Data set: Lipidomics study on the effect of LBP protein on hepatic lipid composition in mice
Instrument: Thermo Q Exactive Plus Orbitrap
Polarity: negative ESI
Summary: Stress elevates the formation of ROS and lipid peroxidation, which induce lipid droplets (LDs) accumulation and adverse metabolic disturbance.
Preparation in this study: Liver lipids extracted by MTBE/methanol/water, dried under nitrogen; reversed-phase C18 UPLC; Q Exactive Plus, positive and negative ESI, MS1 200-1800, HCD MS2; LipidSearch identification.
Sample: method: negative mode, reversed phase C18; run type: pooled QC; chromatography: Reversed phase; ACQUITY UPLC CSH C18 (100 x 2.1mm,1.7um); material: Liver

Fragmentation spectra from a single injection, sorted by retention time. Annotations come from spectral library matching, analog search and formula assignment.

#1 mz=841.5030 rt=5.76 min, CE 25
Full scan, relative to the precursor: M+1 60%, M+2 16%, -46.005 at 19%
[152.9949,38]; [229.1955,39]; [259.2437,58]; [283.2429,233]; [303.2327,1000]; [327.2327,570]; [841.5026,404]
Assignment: Lipid: PG 20:4_22:6 (C48H75O10P, [M-H]-). Double-bond positions are not determined.
Fragment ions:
- m/z 259.2437 C19H31-
- m/z 283.2429 C21H31-
- m/z 303.2327 C20H31O2-
- m/z 327.2327 C22H31O2-
- m/z 841.5026 C48H74O10P- precursor

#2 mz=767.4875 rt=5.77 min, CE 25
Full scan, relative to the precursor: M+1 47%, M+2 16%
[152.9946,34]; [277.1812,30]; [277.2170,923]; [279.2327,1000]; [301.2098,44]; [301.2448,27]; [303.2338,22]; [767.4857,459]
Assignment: [M-H]- of PG 18:2_18:3, C42H73O10P (rule-based lipid annotation).
Fragment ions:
- m/z 277.2170 C18H29O2-
- m/z 279.2327 C18H31O2-
- m/z 767.4857 C42H72O10P- precursor

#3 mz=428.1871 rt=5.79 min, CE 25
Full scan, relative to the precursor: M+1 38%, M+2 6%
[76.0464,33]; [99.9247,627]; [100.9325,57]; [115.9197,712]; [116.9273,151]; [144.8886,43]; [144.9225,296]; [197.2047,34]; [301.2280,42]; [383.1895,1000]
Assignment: No confident match or formula.

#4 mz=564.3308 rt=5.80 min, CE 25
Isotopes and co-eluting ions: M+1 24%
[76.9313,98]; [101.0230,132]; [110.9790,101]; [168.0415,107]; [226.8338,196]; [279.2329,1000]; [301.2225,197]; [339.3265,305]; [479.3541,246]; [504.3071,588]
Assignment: lysophosphatidylcholine; LPC 18:2; C26H50NO7P; [M+HCOO]-. The chain is known only by its carbons and double bonds.
Fragment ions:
- m/z 279.2329 C18H31O2-

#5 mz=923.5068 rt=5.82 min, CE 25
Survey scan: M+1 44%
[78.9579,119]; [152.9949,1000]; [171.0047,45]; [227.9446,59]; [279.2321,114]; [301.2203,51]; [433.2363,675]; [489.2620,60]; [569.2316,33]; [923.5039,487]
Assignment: DLCL 36:4, CCCCCC=CC=CCCCCCCCCC(=O)OCC(O)COP(=O)(O)OCC(O)COP(=O)(O)OCC(O)COC(=O)CCCCCCCCC=CC=CCCCCC or a close isomer (C45H82O15P2, [M-H]-). Class: Glycerophospholipids.
Fragment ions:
- m/z 152.9949 C3H6O5P-
- m/z 279.2321 C18H31O2-
- m/z 433.2363 C21H38O7P-
- m/z 489.2620 C24H42O8P-
- m/z 923.5039 C45H81O15P2- precursor
Possible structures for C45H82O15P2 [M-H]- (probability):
- DLCL 36:4, CCCCCC=CC=CCCCCCCCCC(=O)OCC(O)COP(=O)(O)OCC(O)COP(=O)(O)OCC(O)COC(=O)CCCCCCCCC=CC=CCCCCC: 41%
- none of these: 59%

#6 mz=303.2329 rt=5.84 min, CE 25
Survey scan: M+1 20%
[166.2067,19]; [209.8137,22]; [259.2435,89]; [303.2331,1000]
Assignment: The ion is C20H31O2-. Possibly formed in the source.
Fragment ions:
- m/z 259.2435 C19H31- loss of CO2
- m/z 303.2331 C20H31O2- precursor

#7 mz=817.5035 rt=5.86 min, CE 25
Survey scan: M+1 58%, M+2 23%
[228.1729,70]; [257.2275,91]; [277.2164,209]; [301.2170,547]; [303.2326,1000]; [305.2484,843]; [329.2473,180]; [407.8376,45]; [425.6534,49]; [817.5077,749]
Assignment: No confident match or formula.

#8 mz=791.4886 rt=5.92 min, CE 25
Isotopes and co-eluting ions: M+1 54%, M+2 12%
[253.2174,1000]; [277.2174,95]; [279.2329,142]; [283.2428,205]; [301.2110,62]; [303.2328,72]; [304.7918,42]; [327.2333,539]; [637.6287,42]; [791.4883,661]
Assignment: Best ion formula, uncertain: C44H72O10P-.
Fragment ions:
- m/z 253.2174 C16H29O2-
- m/z 277.2174 C18H29O2-
- m/z 279.2329 C18H31O2-
- m/z 283.2428 C21H31-
- m/z 303.2328 C20H31O2-
- m/z 327.2333 C22H31O2-
- m/z 791.4883 C44H72O10P- precursor

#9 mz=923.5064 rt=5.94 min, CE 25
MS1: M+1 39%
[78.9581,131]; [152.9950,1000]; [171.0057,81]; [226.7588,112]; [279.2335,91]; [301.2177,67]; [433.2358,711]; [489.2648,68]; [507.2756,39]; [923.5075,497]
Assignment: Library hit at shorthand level: *OCC(O)COP(=O)(O)OCC(O)COP(=O)(O)OCC(O)CO* with * = 2 chains, 36:4 in total | C45H82O15P2 | [M-H]-.
Fragment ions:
- m/z 78.9581 O3P-
- m/z 152.9950 C3H6O5P-
- m/z 171.0057 C3H8O6P-
- m/z 279.2335 C18H31O2-
- m/z 433.2358 C21H38O7P-
- m/z 489.2648 C31H37O5-
- m/z 507.2756 C31H39O6-
- m/z 923.5075 C45H81O15P2- precursor

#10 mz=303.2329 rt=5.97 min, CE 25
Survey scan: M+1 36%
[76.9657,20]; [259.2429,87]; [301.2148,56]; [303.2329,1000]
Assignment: The ion is C20H31O2-. Possibly formed in the source.
Fragment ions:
- m/z 259.2429 C19H31- loss of CO2
- m/z 303.2329 C20H31O2- precursor

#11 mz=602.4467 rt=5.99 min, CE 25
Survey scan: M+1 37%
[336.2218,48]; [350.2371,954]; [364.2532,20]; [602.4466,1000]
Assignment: Ion C33H64NO6S-, likely [M-H]- of C33H65NO6S; structure open. Class: Fatty Acyls.
Fragment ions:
- m/z 336.2218 C16H34NO4S-
- m/z 350.2371 C17H36NO4S-
- m/z 602.4466 C33H64NO6S- precursor

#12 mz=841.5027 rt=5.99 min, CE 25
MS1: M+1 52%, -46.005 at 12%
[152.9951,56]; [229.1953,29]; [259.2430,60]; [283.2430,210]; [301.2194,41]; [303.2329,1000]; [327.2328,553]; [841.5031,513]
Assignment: Fragments are those of a phosphatidylglycerol (or its isomer BMP). Mass fits PG 20:4_22:6, C48H75O10P, as [M-H]-.
Fragment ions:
- m/z 152.9951 C3H6O5P-
- m/z 259.2430 C19H31-
- m/z 283.2430 C21H31-
- m/z 303.2329 C20H31O2-
- m/z 327.2328 C22H31O2-
- m/z 841.5031 C48H74O10P- precursor

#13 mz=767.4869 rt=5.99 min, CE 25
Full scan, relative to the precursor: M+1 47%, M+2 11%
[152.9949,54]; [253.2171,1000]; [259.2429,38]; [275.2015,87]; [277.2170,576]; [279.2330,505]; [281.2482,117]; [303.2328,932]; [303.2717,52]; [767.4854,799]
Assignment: Level 3: PG 36:5 | C42H73O10P | [M-H]-.
Fragment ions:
- m/z 152.9949 C3H6O5P-
- m/z 253.2171 C16H29O2-
- m/z 275.2015 C18H27O2-
- m/z 277.2170 C18H29O2-
- m/z 279.2330 C18H31O2-
- m/z 281.2482 C18H33O2-
- m/z 303.2328 C20H31O2-
- m/z 767.4854 C42H72O10P- precursor

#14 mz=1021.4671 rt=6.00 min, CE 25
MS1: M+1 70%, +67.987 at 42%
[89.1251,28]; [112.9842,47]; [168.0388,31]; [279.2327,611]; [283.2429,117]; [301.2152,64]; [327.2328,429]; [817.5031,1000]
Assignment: Unknown.

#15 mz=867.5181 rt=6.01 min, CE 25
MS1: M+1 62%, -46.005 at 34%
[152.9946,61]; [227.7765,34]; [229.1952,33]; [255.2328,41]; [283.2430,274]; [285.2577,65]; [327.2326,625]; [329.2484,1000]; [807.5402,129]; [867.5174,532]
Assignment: Level 3: PG 22:5_22:6 | C50H77O10P | [M-H]-.
Fragment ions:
- m/z 255.2328 C16H31O2-
- m/z 283.2430 C21H31-
- m/z 285.2577 C21H33-
- m/z 327.2326 C22H31O2-
- m/z 329.2484 C22H33O2-
- m/z 867.5174 C50H76O10P- precursor

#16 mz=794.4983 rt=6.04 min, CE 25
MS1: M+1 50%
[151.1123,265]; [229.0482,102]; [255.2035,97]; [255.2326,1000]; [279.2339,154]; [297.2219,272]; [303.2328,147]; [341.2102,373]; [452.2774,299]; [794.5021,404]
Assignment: [M-H]- of C43H74NO10P. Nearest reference: PE 38:6;O2; the fit is partial. Sum composition; the individual chains are not resolved. Compound class: phosphatidylethanolamine.
Fragment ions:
- m/z 255.2326 C16H31O2-
- m/z 297.2219 C21H29O-
- m/z 341.2102 C15H34O6P-
- m/z 452.2774 C21H43NO7P-
- m/z 794.5021 C43H73NO10P- precursor

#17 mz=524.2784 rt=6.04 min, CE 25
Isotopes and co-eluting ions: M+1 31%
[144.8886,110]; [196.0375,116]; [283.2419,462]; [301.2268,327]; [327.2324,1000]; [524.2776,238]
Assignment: Fragments are those of a lysophosphatidylethanolamine. Mass fits LPE 22:6, C27H44NO7P, as [M-H]-.
Fragment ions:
- m/z 196.0375 C5H11NO5P-
- m/z 283.2419 C21H31-
- m/z 327.2324 C22H31O2- loss of C5H12NO5P
- m/z 524.2776 C27H43NO7P- precursor

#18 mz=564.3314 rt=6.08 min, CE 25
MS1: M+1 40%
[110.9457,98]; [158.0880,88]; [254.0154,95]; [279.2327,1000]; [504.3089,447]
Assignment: [M+HCOO]- of LPC 18:2, C26H50NO7P (rule-based lipid annotation). The chain is known only by its carbons and double bonds.
Fragment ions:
- m/z 279.2327 C18H31O2-
- m/z 504.3089 C25H47NO7P- loss of C2H4O2

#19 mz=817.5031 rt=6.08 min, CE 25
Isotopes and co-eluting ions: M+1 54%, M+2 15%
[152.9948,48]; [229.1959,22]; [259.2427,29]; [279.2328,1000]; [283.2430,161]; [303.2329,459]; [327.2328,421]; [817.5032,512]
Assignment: Lipid: PG 40:8 (C46H75O10P, [M-H]-). Only the total of carbons and double bonds is known.
Fragment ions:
- m/z 152.9948 C3H6O5P-
- m/z 279.2328 C18H31O2-
- m/z 283.2430 C21H31-
- m/z 303.2329 C20H31O2-
- m/z 327.2328 C22H31O2-
- m/z 817.5032 C46H74O10P- precursor

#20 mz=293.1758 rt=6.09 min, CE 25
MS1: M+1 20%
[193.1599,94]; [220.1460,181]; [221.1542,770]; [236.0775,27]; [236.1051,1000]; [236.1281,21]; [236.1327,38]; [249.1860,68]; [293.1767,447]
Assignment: The ion is C17H25O4-.
Fragment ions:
- m/z 193.1599 C13H21O- loss of C4H4O3
- m/z 220.1460 C14H20O2-•
- m/z 221.1542 C14H21O2- loss of C3H4O2
- m/z 236.1051 C13H16O4-•
- m/z 249.1860 C16H25O2- loss of CO2
- m/z 293.1767 C17H25O4- precursor

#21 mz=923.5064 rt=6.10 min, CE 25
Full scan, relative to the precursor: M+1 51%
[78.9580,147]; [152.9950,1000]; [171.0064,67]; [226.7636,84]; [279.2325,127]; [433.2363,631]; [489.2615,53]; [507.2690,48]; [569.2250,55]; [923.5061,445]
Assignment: C45H82O15P2, seen as [M-H]-: *OCC(O)COP(=O)(O)OCC(O)COP(=O)(O)OCC(O)CO* with * = 2 chains, 36:4 in total. Sum composition; the individual chains are not resolved.
Fragment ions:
- m/z 78.9580 O3P-
- m/z 152.9950 C3H6O5P-
- m/z 171.0064 C3H8O6P-
- m/z 279.2325 C18H31O2-
- m/z 433.2363 C21H38O7P-
- m/z 489.2615 C24H42O8P-
- m/z 507.2690 C38H35O-
- m/z 923.5061 C45H81O15P2- precursor

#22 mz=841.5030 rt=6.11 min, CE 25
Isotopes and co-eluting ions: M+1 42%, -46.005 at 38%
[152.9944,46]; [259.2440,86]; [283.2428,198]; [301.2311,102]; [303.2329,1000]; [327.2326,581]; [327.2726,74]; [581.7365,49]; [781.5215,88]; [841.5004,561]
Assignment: [M-H]- of PG 20:4_22:6, C48H75O10P (rule-based lipid annotation). Double-bond positions are not determined.
Fragment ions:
- m/z 283.2428 C21H31-
- m/z 303.2329 C20H31O2-
- m/z 327.2326 C22H31O2-
- m/z 841.5004 C48H74O10P- precursor

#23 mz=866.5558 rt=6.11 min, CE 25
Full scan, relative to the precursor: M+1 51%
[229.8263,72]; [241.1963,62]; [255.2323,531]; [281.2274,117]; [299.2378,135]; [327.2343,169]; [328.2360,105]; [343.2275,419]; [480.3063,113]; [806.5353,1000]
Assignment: Lipid PC 38:6;O (C46H80NO9P, [M+HCOO]-); chains and positions are not fixed.
Fragment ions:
- m/z 241.1963 C18H25-
- m/z 255.2323 C16H31O2-
- m/z 281.2274 C21H29-
- m/z 299.2378 C21H31O-
- m/z 343.2275 C22H31O3-
- m/z 806.5353 C45H77NO9P- loss of C2H4O2

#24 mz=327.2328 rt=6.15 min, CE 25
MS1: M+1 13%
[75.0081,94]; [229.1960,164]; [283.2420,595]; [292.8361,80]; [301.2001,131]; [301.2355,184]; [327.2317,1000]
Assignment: The ion is C22H31O2-. Class: Fatty Acyls. Possibly formed in the source.
Fragment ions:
- m/z 229.1960 C17H25- loss of C5H6O2
- m/z 283.2420 C21H31- loss of CO2
- m/z 327.2317 C22H31O2- precursor

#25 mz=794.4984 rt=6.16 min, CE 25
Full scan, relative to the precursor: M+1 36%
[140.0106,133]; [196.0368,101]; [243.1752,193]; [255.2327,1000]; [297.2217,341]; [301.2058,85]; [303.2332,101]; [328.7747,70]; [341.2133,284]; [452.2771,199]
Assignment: Lipid PE 38:6;O2 (C43H74NO10P, [M-H]-); chains and positions are not fixed.
Fragment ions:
- m/z 140.0106 C6H4O4-•
- m/z 196.0368 C9H8O5-•
- m/z 243.1752 C17H23O-
- m/z 255.2327 C16H31O2-
- m/z 297.2217 C21H29O-
- m/z 303.2332 C20H31O2-
- m/z 452.2771 C21H43NO7P-

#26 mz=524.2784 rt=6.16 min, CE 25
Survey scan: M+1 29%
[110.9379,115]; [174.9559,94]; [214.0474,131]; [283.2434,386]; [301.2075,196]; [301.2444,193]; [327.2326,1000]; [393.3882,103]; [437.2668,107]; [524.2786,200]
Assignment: Level 3: LPE 22:6 | C27H44NO7P | [M-H]-.
Fragment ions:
- m/z 214.0474 C5H13NO6P-
- m/z 283.2434 C21H31-
- m/z 327.2326 C22H31O2- loss of C5H12NO5P
- m/z 524.2786 C27H43NO7P- precursor

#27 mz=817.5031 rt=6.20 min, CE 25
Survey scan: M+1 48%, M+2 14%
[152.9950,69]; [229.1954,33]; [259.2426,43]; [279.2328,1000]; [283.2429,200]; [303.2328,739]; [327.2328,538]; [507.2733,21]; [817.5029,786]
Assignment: Fragments are those of a phosphatidylglycerol (or its isomer BMP). Mass fits PG 40:8, C46H75O10P, as [M-H]-.
Fragment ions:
- m/z 152.9950 C3H6O5P-
- m/z 259.2426 C19H31-
- m/z 279.2328 C18H31O2-
- m/z 283.2429 C21H31-
- m/z 303.2328 C20H31O2-
- m/z 327.2328 C22H31O2-
- m/z 817.5029 C46H74O10P- precursor

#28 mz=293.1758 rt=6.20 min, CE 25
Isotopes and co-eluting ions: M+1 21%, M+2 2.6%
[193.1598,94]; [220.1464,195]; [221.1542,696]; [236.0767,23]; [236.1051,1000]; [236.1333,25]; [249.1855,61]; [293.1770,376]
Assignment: The ion is C17H25O4-.
Fragment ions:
- m/z 193.1598 C13H21O- loss of C4H4O3
- m/z 220.1464 C14H20O2-•
- m/z 221.1542 C14H21O2- loss of C3H4O2
- m/z 236.1051 C13H16O4-•
- m/z 249.1855 C16H25O2- loss of CO2
- m/z 293.1770 C17H25O4- precursor

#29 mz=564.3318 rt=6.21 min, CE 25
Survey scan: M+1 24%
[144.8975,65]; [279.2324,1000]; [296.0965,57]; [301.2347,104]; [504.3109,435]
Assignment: LPC 18:2, C26H50NO7P, [M+HCOO]-; lysophosphatidylcholine by its class-specific fragments.
Fragment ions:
- m/z 279.2324 C18H31O2-

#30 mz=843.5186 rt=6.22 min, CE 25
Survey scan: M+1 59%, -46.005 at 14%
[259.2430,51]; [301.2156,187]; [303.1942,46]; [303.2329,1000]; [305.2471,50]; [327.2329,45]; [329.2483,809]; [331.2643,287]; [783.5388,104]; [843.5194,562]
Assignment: [M-H]- of PG 20:4_22:5, C48H77O10P (rule-based lipid annotation). Chain lengths come from the fragments; sn-positions and double-bond positions are open.
Fragment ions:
- m/z 259.2430 C19H31-
- m/z 303.2329 C20H31O2-
- m/z 327.2329 C22H31O2-
- m/z 329.2483 C22H33O2-
- m/z 331.2643 C22H35O2-
- m/z 843.5194 C48H76O10P- precursor

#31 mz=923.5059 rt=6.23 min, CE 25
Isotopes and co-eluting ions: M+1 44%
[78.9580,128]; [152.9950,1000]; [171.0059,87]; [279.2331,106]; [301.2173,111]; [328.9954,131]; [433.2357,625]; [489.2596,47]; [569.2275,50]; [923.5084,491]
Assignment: Level 3: C45H82O15P2 | [M-H]- | *OCC(O)COP(=O)(O)OCC(O)COP(=O)(O)OCC(O)CO* with * = 2 chains, 36:4 in total or isomer. Sum composition; the individual chains are not resolved.
Fragment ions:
- m/z 78.9580 O3P-
- m/z 152.9950 C3H6O5P-
- m/z 171.0059 C3H8O6P-
- m/z 279.2331 C18H31O2-
- m/z 433.2357 C21H38O7P-
- m/z 489.2596 C38H33-
- m/z 923.5084 C45H81O15P2- precursor

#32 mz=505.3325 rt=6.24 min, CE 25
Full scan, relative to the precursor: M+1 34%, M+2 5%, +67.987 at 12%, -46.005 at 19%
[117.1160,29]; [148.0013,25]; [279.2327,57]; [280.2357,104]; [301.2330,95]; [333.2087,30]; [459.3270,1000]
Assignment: The ion is C33H45O4-.
Fragment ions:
- m/z 279.2327 C18H31O2-
- m/z 459.3270 C32H43O2- loss of CH2O2

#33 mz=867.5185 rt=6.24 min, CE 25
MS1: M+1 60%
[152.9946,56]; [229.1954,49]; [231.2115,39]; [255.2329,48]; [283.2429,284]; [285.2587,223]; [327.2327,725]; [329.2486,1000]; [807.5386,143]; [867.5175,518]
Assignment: [M-H]- of PG 22:5_22:6, C50H77O10P (rule-based lipid annotation).
Fragment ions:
- m/z 229.1954 C17H25-
- m/z 255.2329 C16H31O2-
- m/z 283.2429 C21H31-
- m/z 285.2587 C21H33-
- m/z 327.2327 C22H31O2-
- m/z 329.2486 C22H33O2-
- m/z 867.5175 C50H76O10P- precursor

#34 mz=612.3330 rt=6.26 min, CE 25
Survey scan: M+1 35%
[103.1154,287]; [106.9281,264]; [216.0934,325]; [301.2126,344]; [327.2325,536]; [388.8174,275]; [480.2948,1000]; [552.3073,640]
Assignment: Lipid: LPC 22:6 (C30H50NO7P, [M+HCOO]-).
Fragment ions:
- m/z 216.0934 C17H12-•
- m/z 327.2325 C22H31O2-

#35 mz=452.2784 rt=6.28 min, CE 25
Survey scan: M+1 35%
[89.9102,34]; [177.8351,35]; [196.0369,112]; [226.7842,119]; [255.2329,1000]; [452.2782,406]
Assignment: lysophosphatidylethanolamine; LPE 16:0; C21H44NO7P; [M-H]-.
Fragment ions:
- m/z 196.0369 C5H11NO5P-
- m/z 255.2329 C16H31O2- loss of C5H12NO5P
- m/z 452.2782 C21H43NO7P- precursor

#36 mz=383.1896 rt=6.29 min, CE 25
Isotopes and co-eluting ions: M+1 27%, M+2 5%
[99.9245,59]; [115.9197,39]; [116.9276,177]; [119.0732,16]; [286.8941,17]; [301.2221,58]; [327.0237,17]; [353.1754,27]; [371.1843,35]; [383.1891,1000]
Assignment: Not annotated.

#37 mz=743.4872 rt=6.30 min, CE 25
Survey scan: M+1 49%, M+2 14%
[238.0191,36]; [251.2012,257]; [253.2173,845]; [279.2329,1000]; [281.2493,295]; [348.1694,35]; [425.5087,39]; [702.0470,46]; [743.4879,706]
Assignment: Ion C40H72O10P-, likely [M-H]- of C40H73O10P; structure open. Class: Glycerophospholipids.
Fragment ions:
- m/z 251.2012 C16H27O2-
- m/z 253.2173 C16H29O2-
- m/z 279.2329 C18H31O2-
- m/z 281.2493 C18H33O2-
- m/z 743.4879 C40H72O10P- precursor

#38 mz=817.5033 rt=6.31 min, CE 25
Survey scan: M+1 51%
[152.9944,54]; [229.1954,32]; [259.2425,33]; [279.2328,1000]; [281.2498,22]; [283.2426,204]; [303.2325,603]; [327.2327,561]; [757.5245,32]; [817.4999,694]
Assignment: Level 3: PG 40:8 | C46H75O10P | [M-H]-. Sum composition; the individual chains are not resolved.
Fragment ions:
- m/z 279.2328 C18H31O2-
- m/z 283.2426 C21H31-
- m/z 303.2325 C20H31O2-
- m/z 327.2327 C22H31O2-
- m/z 817.4999 C46H74O10P- precursor
